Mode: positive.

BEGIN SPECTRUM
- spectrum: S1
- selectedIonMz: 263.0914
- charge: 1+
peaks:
91.054   4% [C7H7+]
117.071   2%
123.078   4%
133.064   3% [C9H9O+]
135.081   7% [C9H11O+]
153.089   6%
156.997   2%
161.061   3%
175.075   5% [C11H11O2+ loss of C3H4O3]
176.082   6% [C11H12O2+•]
179.069   26% [C10H11O3+ loss of C4H4O2]
189.048   2%
189.092   7%
190.097   3%
191.110   2%
203.067   4%
204.077   10% [C12H12O3+•]
216.099   2%
217.082   2%
218.094   21% [C13H14O3+•]
219.100   13% [C13H15O3+ loss of CO2]
221.080   8% [C12H13O4+ loss of C2H2O]
230.059   3%
231.065   3% [C13H11O4+ loss of CH4O]
245.080   6% [C14H13O4+ loss of H2O]
248.067   20% [C13H12O5+•]
249.077   4%
263.091   100% [precursor]
END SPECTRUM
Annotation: Ion formula C14H15O5+; adduct and structure open. Retention time: 199 s.

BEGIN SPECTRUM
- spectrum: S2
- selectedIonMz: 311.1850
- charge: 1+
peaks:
81.071   9% [C6H9+]
93.070   12% [C7H9+]
95.085   10% [C7H11+]
107.085   24% [C8H11+]
109.064   10% [C7H9O+]
109.100   24% [C8H13+]
111.043   9% [C6H7O2+]
121.099   7%
123.043   6% [C7H7O2+]
125.022   31% [C6H5O3+]
125.058   9% [C7H9O2+]
125.095   100% [C8H13O+]
126.097   7%
133.100   7% [C10H13+]
135.116   27% [C10H15+]
137.060   8% [C8H9O2+]
141.054   29% [C7H9O3+]
151.073   7%
153.054   26% [C8H9O3+]
159.115   6% [C12H15+]
163.074   10% [C10H11O2+]
165.054   14% [C9H9O3+]
167.068   13% [C9H11O3+]
181.085   16% [C10H13O3+]
201.128   6% [C14H17O+]
207.099   7% [C12H15O3+]
223.095   10% [C12H15O4+ loss of C5H12O]
263.083   15%
END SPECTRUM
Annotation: Ion formula C17H27O5+; adduct and structure open. Retention time: 206 s.

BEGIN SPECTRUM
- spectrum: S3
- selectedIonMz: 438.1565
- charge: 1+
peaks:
183.090   33% [C12H11N2+]
184.094   4%
199.080   2%
200.082   2%
211.086   100% [C13H11N2O+]
212.089   15%
228.076   25% [C12H10N3O2+]
229.081   3%
231.064   3%
240.076   5% [C13H10N3O2+]
END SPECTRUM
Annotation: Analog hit: BRD-K35234321-001-01-9 | CC1C(=O)N2c3ccccc3C3(O)CC4C(=O)NC(C)(c5nc6ccccc6c(=O)n54)N1C23 | [M+H-H2O]+ | delta +12.0000 | +C. (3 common, 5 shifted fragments) Ion formula C25H20N5O3+. The formula is firmer than the structure. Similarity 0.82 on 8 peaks. Retention time: 208 s.

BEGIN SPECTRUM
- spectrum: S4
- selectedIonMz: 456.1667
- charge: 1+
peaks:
107.086   2%
108.080   3%
109.100   4%
173.095   3%
183.091   20% [C12H11N2+]
184.095   3%
201.130   2%
211.086   100% [C13H11N2O+]
212.089   17%
227.143   5%
228.076   23% [C12H10N3O2+]
229.080   4%
239.143   2%
240.076   7% [C13H10N3O2+]
243.142   3%
263.143   2%
264.143   2%
281.153   3%
282.159   5%
283.168   2%
338.049   9%
355.155   2%
391.264   4%
409.273   4%
421.273   3%
438.159   2%
439.289   4%
440.234   4%
END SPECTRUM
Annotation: Ion formula C25H22N5O4+; adduct and structure open. Likely class: Diazanaphthalenes. Retention time: 210 s.

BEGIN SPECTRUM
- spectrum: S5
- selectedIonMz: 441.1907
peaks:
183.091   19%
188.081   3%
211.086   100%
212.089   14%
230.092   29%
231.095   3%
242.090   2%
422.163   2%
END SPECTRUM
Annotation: No confident match or formula. Retention time: 214 s.

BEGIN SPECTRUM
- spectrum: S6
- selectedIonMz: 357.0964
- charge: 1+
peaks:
107.048   46% [C7H7O+]
121.027   45% [C7H5O2+]
131.048   52% [C9H7O+]
132.050   5%
147.042   19% [C9H7O2+]
159.043   36% [C10H7O2+]
160.048   6%
163.037   13% [C9H7O3+]
175.038   23% [C10H7O3+]
189.055   5% [C11H9O3+]
203.033   24% [C11H7O4+]
207.079   17% [C15H11O+]
208.085   6%
218.072   8%
219.029   21% [C11H7O5+]
223.075   100% [C15H11O2+]
224.082   40% [C15H12O2+•]
225.089   14% [C15H13O2+]
234.066   8%
235.075   45% [C16H11O2+]
236.080   14%
245.063   5%
251.069   66% [C16H11O3+]
252.077   38% [C16H12O3+•]
253.082   12%
256.095   16%
263.070   29% [C17H11O3+ loss of C2H6O4]
279.064   23% [C17H11O4+ loss of C2H6O3]
END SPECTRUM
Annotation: C19H16O7, seen as [M+H]+. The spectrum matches Butyrolactone II, COC(=O)C1(Cc2ccc(O)cc2)OC(=O)C(O)=C1c1ccc(O)cc1 (MSI level 2). Could also be COC(=O)C1(Cc2ccc(O)cc2)OC(=O)C(=O)C1c1ccc(O)cc1. (Fatty Acyls). Retention time: 215 s.

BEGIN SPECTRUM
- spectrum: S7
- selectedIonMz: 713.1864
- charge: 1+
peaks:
107.048   9% [C7H7O+]
121.026   10%
159.041   14%
203.033   54% [C11H7O4+]
204.038   7%
211.086   40%
217.048   9% [C12H9O4+]
219.032   7%
223.076   9%
224.083   13% [C15H12O2+•]
230.091   27% [C14H14O3+•]
231.027   7% [C12H7O5+]
235.074   21% [C16H11O2+]
251.068   62% [C16H11O3+]
252.074   15%
253.089   10% [C9H17O8+]
263.070   48% [C17H11O3+]
264.074   12%
277.088   7%
279.065   37% [C17H11O4+]
280.070   9%
297.075   100% [C17H13O5+]
298.077   24%
307.061   12%
325.071   37% [C18H13O6+]
326.072   9%
357.095   21% [C19H17O7+]
440.172   29% [C32H24O2+•]
END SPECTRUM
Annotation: Ion formula C38H33O14+; adduct and structure open. Retention time: 215 s.
Ranked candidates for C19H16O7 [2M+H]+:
  Butyrolactone II, COC(=O)C1(Cc2ccc(O)cc2)OC(=O)C(O)=C1c1ccc(O)cc1 0.30
  none of these 0.70

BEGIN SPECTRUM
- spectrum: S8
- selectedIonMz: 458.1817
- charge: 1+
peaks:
183.091   23% [C12H11N2+]
184.094   3%
188.081   2%
211.086   100% [C13H11N2O+]
212.089   14%
228.076   11% [C12H10N3O2+]
230.092   20% [C12H12N3O2+]
231.094   3%
END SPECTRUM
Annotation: Ion formula C25H24N5O4+; adduct and structure open. Likely class: Diazanaphthalenes. Retention time: 217 s.

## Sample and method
Source: Aspergillus terreus
Mass spectrometer: impact HD
Study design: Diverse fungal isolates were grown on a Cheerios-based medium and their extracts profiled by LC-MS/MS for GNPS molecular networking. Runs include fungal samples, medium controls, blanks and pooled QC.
Preparation in this study: Fungi grown on Cheerios-based solid medium, extracted, and analysed by LC-MS/MS on a Bruker impact HD QTOF.
Run details: material: fungal culture extract; medium: Cheerios-based medium
Dataset: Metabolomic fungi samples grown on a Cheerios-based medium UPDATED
